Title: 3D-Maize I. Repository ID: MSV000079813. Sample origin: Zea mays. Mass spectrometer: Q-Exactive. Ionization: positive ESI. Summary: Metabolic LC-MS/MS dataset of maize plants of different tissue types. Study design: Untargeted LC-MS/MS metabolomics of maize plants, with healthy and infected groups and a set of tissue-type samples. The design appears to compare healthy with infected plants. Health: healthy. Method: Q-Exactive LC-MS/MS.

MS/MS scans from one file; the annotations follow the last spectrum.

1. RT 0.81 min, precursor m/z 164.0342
164.0340 24 C8H6NO3+ (precursor)
147.0440 5
139.9821 5
137.0429 9
136.0393 100 C7H6NO2+ (CO lost)
131.0495 2
127.0390 2
123.0442 4
120.0810 66
117.9782 2
116.9663 3
109.0286 2
108.0448 3
103.0539 2
102.0554 12
81.0341 3
2. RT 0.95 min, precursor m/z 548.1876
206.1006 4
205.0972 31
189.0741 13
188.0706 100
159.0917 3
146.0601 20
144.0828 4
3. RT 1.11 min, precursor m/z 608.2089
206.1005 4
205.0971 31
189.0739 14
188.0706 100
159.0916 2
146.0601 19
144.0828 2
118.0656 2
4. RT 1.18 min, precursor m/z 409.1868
206.1006 4
205.0971 26 C11H13N2O2+
189.0740 15
188.0706 100 C11H10NO2+
159.0918 2
147.0635 3
146.0601 23 C9H8NO+
144.0826 4
118.0666 3
5. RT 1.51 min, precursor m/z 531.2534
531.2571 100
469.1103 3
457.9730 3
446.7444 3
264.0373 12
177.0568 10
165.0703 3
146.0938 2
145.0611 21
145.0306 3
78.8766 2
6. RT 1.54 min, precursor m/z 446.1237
371.0915 9 C15H19N2O7S+ (C2H5NO2 lost)
317.0801 9 C12H17N2O6S+
300.0536 8 C12H14NO6S+
225.0255 3
224.0586 3
198.0159 3
197.0270 14 C9H9O3S+
179.0162 17 C9H7O2S+
172.0143 11
171.0110 100 C7H7O3S+
143.0164 5 C6H7O2S+
139.0408 3
130.0500 8 C5H8NO3+
129.0661 6 C5H9N2O2+
84.0821 5
84.0458 5
7. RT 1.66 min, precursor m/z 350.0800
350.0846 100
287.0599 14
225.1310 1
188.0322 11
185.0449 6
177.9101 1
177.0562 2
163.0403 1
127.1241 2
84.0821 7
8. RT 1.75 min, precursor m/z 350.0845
350.0847 100 C14H17NNaO8+ (precursor)
295.1712 1
288.2109 1
287.0547 16 C13H12NaO6+ (CH5NO2 lost)
287.0262 1
258.2344 1
207.0675 1
189.0364 1
188.0348 13 C10H6NO3+
185.0426 6 C6H10NaO5+
177.0566 1
170.1192 1
170.0240 1
163.0403 1 C9H7O3+
127.1243 1
96.0288 1
94.0618 1
84.0822 4
9. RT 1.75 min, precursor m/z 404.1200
259.1109 18
242.0655 5 C10H12NO6+
226.0718 8 C10H12NO5+
225.0590 15
224.0553 100 C10H10NO5+
209.0629 6
208.0604 65 C10H10NO4+
197.0640 8
196.0605 67 C9H10NO4+
181.0369 18 C8H7NO4+•
180.0654 6 C9H10NO3+
179.0589 3
178.0496 5 C9H8NO3+
177.0545 4 C10H9O3+
168.0654 3
166.0497 4
166.0138 3
163.0390 3
153.0542 9 C8H9O3+
137.0472 10
125.0600 3
123.0443 3
10. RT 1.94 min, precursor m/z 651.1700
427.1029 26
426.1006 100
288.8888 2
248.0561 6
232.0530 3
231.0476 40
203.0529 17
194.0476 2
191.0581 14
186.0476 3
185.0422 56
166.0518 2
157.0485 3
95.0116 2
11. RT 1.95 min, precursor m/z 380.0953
380.0952 100 C15H19NNaO9+ (precursor)
337.0955 2
219.0492 2 C6H12NaO7+
218.0424 14 C9H9NNaO4+
203.0555 1
200.0349 1 C11H6NO3+
185.0421 7 C6H10NaO5+
127.0407 1
115.1131 1 C7H15O+
109.0297 1 C6H5O2+
97.1027 1
85.0297 1
12. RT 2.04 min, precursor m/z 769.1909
465.0730 3
398.0970 3
397.0933 21
396.0900 100 C15H19NNaO10+
379.0879 4
296.0617 4
232.0508 6
231.0475 68
216.0266 5 C9H7NNaO4+
203.0527 19 C6H12NaO6+
188.0325 2
186.0455 7
185.0421 100 C6H10NaO5+
161.0446 3
13. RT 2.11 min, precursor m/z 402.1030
224.0552 23 C10H10NO5+
196.0604 16 C9H10NO4+
181.0367 5
178.0580 14
177.0546 100 C10H9O3+
146.0318 3
145.0284 26 C9H5O2+
137.0471 2
117.0337 3
14. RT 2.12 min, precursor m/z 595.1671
481.1137 25 C25H21O10+
458.1169 20
457.1127 73 C23H21O10+
439.1025 29
427.1028 41 C22H19O9+
421.0919 33
409.0916 50
403.0887 27
391.0801 39
380.0840 18
379.0805 73
361.0691 18
355.0813 24 C19H15O7+
349.0699 39
337.0701 54 C19H13O6+
326.0735 22
325.0705 100 C18H13O6+
307.0601 31 C18H11O5+
295.0595 45
177.0546 74
145.0304 24
97.0289 20
15. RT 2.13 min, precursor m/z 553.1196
306.0690 6
305.0653 30 C15H13O7+
287.0548 10 C15H11O6+
233.0808 8 C13H13O4+
203.0371 3
194.0448 2
179.0340 10 C9H7O4+
178.0524 6
177.0546 5 C10H9O3+
166.0498 3
159.0289 2
145.0495 2
139.0406 3
138.0267 9
137.0234 100 C7H5O3+
127.0391 7 C6H7O3+
109.0288 4
97.0289 4 C5H5O2+
85.0290 7 C4H5O2+
16. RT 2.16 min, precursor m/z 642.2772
371.1337 6 C17H23O9+
210.0884 16 C11H14O4+•
209.0809 100 C11H13O4+
209.0536 4
193.0859 8 C11H13O3+
191.0702 3
182.0928 6
181.0859 51 C10H13O3+
177.0548 9 C10H9O3+
163.0391 4
150.0652 5
149.0598 38 C9H9O2+
145.0515 4
127.0406 3
121.0651 9 C8H9O+
97.0289 4
93.0713 2
85.0298 8
17. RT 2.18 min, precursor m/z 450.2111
433.2067 12
288.0583 15
287.0560 12
225.0627 20
224.0553 44 C10H10NO5+
210.0858 15
209.0809 100 C11H13O4+
205.0860 39 C12H13O3+
196.0636 12
191.0704 20 C11H11O3+
187.0758 13 C12H11O2+
181.0886 17 C13H11N+•
179.0705 27 C10H11O3+
177.0547 32 C10H9O3+
167.0703 29 C9H11O3+
161.0620 16
155.0704 17 C8H11O3+
151.0754 30 C9H11O2+
149.0618 31
121.0288 12 C7H5O2+
119.0495 34 C8H7O+
91.0548 12 C7H7+
18. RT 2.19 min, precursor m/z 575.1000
575.0974 24 C24H24NaO15+ (precursor)
558.1012 4
557.0883 16
531.1184 5
514.1043 17
513.1011 44 C23H22NaO12+ (CH2O3 lost)
471.0885 17
430.1199 2
368.0815 5
329.0657 5
328.0572 6
327.0536 25 C8H16NaO12+
314.0663 14
310.0412 21
309.0367 100 C15H10NaO6+
299.0592 6
287.0593 6
271.0448 3
177.0574 8
127.0015 3
85.0297 3
84.0820 6
19. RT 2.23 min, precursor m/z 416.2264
416.2279 64 C20H34NO8+ (precursor)
217.1261 12
216.1230 100 C10H18NO4+
208.0605 10 C10H10NO4+
203.1104 7
202.1073 69 C9H16NO4+
196.0608 9 C9H10NO4+
177.0547 10 C10H9O3+
176.0917 6 C7H14NO4+
166.0498 8 C8H8NO3+
163.0389 13 C9H7O3+
159.0652 26 C7H11O4+
145.0495 17 C6H9O4+
145.0285 6 C9H5O2+
124.1205 5
123.1170 45 C9H15+
115.0406 8
102.0917 8 C5H12NO+
99.0444 9 C5H7O2+
84.9604 6
84.0814 13 C5H10N+
81.0704 13 C6H9+
20. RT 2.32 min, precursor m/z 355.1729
355.1728 100 C16H28NaO7+ (precursor)
268.1928 2
236.0060 2
203.0533 14 C6H12NaO6+
202.1102 1
202.0434 2
201.0370 42 C6H10NaO6+
177.0574 4
166.0505 7
165.0452 1
164.0424 7
163.0390 58 C9H7O3+
148.0411 11
147.0440 34 C9H7O2+
145.0302 6
137.0609 2
135.0450 1
127.0405 4
123.1183 2
120.0458 2
97.0295 1
85.0296 2
21. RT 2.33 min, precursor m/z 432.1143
271.0591 2
242.0700 3
225.0588 14
224.0553 100 C10H10NO5+
217.1070 2
208.0603 5 C10H10NO4+
197.0639 3
196.0604 28 C9H10NO4+
181.0367 8
179.0603 5
173.0833 3
166.0502 3
166.0137 3
164.0457 2
163.0390 21 C9H7O3+
155.0703 16 C8H11O3+
153.0567 3
137.0472 6
127.0390 2
123.0443 2
111.0444 2
109.0301 2
22. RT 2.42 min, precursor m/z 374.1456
287.0595 4
231.0500 15 C9H11O7+
213.0426 4
199.0783 4
194.0450 19 C9H8NO4+
189.0397 5 C7H9O6+
166.0498 21 C8H8NO3+
159.0291 10 C6H7O5+
145.0496 24 C6H9O4+
128.0441 5
127.0392 56 C6H7O3+
109.0288 21 C6H5O2+
108.0459 4
105.0187 52 C3H5O4+
99.0445 8 C5H7O2+
97.0289 24 C5H5O2+
92.0581 7
91.0548 100 C7H7+
87.0082 19 C3H3O3+
85.0290 59 C4H5O2+
84.0813 5
81.0341 7 C5H5O+
23. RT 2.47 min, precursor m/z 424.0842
424.0888 12 C16H19NNaO11+ (precursor)
407.0834 5
259.0427 34 C8H12NaO8+
231.0512 25 C9H11O7+
216.0296 3
214.0441 8
213.0370 100 C7H10NaO6+
203.0551 2
188.0338 2
185.0424 12 C6H10NaO5+
179.8158 2
169.0497 18 C8H9O4+
161.0465 3
24. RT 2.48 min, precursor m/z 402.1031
212.0554 4
195.0482 12
194.0448 100 C9H8NO4+
167.0534 4
166.0499 33 C8H8NO3+
138.0551 3
127.0391 2
123.0442 2
122.0602 2
110.0604 9 C6H8NO+
109.0287 2
95.0496 4
25. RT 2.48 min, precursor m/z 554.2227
252.0942 3
251.0911 13 C13H15O5+
234.0842 16
233.0808 100 C13H13O4+
215.0702 9 C13H11O3+
205.0526 2
203.0708 3
201.0583 2
190.0942 3
189.0910 22 C12H13O2+
187.0781 7
175.0755 4
174.0701 7
157.0647 3
145.0497 2
129.0717 2
127.0394 2
97.0300 3
85.0290 6 C4H5O2+

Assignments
1 (164.0342): Composition C8H6NO3+; not identified further.
Chance of each structure for C8H5NO3 [M+H]+: 24% 6-hydroxy-1,3-benzoxazole-2-carbaldehyde, O=Cc1nc2ccc(O)cc2o1; 12% 5-hydroxy-1,3-benzoxazole-2-carbaldehyde, O=Cc1nc2cc(O)ccc2o1; 64% none of these
2 (548.1876): No confident match or formula.
3 (608.2089): Unassigned.
4 (409.1868): Composition C22H25N4O4+; not identified further.
Chance of each structure for C11H12N2O2 [2M+H]+: 30% Tryptophan, NC(Cc1c[nH]c2ccccc12)C(=O)O; 70% none of these
5 (531.2534): Not annotated.
6 (446.1237): C17H24N3O9S+; most likely C17H23N3O9S as [M+H]+. No structure assigned.
Chance of each structure for C17H23N3O9S [M+H]+: 7% COc1cc(O)cc(SCC(NC(=O)CCC(N)C(=O)O)C(=O)NCC(=O)O)c1O; 4% Cc1c(O)cc(O)c(O)c1SCC(NC(=O)CCC(N)C(=O)O)C(=O)NCC(=O)O (in silico); 4% Cc1cc(O)c(O)c(O)c1SCC(NC(=O)CCC(N)C(=O)O)C(=O)NCC(=O)O (in silico); 3% Cc1c(SCC(NC(=O)CCC(N)C(=O)O)C(=O)NCC(=O)O)cc(O)c(O)c1O (in silico); 82% none of these
7 (350.0800): Not annotated.
8 (350.0845): C14H17NNaO8+; most likely C14H17NO8 as [M+Na]+. No structure assigned.
Chance of each structure for C14H17NO8 [M+Na]+: 14% HBOA + O-Hex, O=C1Nc2ccccc2OC1OC1OC(CO)C(O)C(O)C1O; 4% O=C1Oc2ccccc2NC1OC1OC(CO)C(O)C(O)C1O; 82% none of these
9 (404.1200): C16H22NO11+; most likely C16H21NO11 as [M+H]+. No structure assigned.
Chance of each structure for C16H21NO11 [M+H]+: 46% COc1ccc2c(c1OC)OC(OC1OC(CO)C(O)C(O)C1O)C(=O)N2O; 3% COc1cc2c(cc1OC)N(O)C(=O)C(OC1OC(CO)C(O)C(O)C1O)O2 (in silico); 51% none of these
10 (651.1700): Unassigned.
11 (380.0953): Composition C15H19NNaO9+; not identified further.
12 (769.1909): Composition C30H38N2NaO20+; not identified further.
13 (402.1030): Composition C16H20NO11+; not identified further.
14 (595.1671): [M+H]+ of C27H30O15. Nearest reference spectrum Vicenin 2, O=c1cc(-c2ccc(O)cc2)oc2c(C3OC(CO)C(O)C(O)C3O)c(O)c(C3OC(CO)C(O)C(O)C3O)c(O)c12; the fit is partial, so an isomer is as likely. The isomer 5,7-dihydroxy-3-(4-hydroxyphenyl)-6,8-bis[3,4,5-trihydroxy-6-(hydroxymethyl)oxan-2-yl]chromen-4-one (O=c1c(-c2ccc(O)cc2)coc2c(C3OC(CO)C(O)C(O)C3O)c(O)c(C3OC(CO)C(O)C(O)C3O)c(O)c12) fits about as well.
15 (553.1196): C24H25O15+; most likely C24H24O15 as [M+H]+. No structure assigned.
Chance of each structure for C24H24O15 [M+H]+: 11% O=C(O)CC(=O)OCC1OC(OC2=C(c3cc(O)c(O)c(O)c3)OC3C=C(O)C=C(O)C3=C2)C(O)C(O)C1O; 3% O=C(CC(=O)OC1OC(CO)C(O)C(O)C1O)OC1=C(c2ccc(O)c(O)c2)OC2C=C(O)C=C(O)C2C1=O; 86% none of these
16 (642.2772): C30H44NO14+; most likely C30H40O14 as [M+NH4]+. No structure assigned.
17 (450.2111): Composition C23H32NO8+; not identified further.
18 (575.1000): C24H24NaO15+; most likely C24H24O15 as [M+Na]+. No structure assigned.
19 (416.2264): C20H34NO8+; most likely C20H33NO8 as [M+H]+. No structure assigned.
20 (355.1729): C16H28NaO7+; most likely C16H28O7 as [M+Na]+. No structure assigned.
21 (432.1143): C17H22NO12+; most likely C17H21NO12 as [M+H]+. No structure assigned.
22 (374.1456): Composition C16H24NO9+; not identified further.
23 (424.0842): C16H19NNaO11+; most likely C16H19NO11 as [M+Na]+. No structure assigned. This ion alone may not settle the call.
24 (402.1031): C16H20NO11+; most likely C16H19NO11 as [M+H]+. No structure assigned.
25 (554.2227): C26H36NO12+; most likely C26H32O12 as [M+NH4]+. No structure assigned.
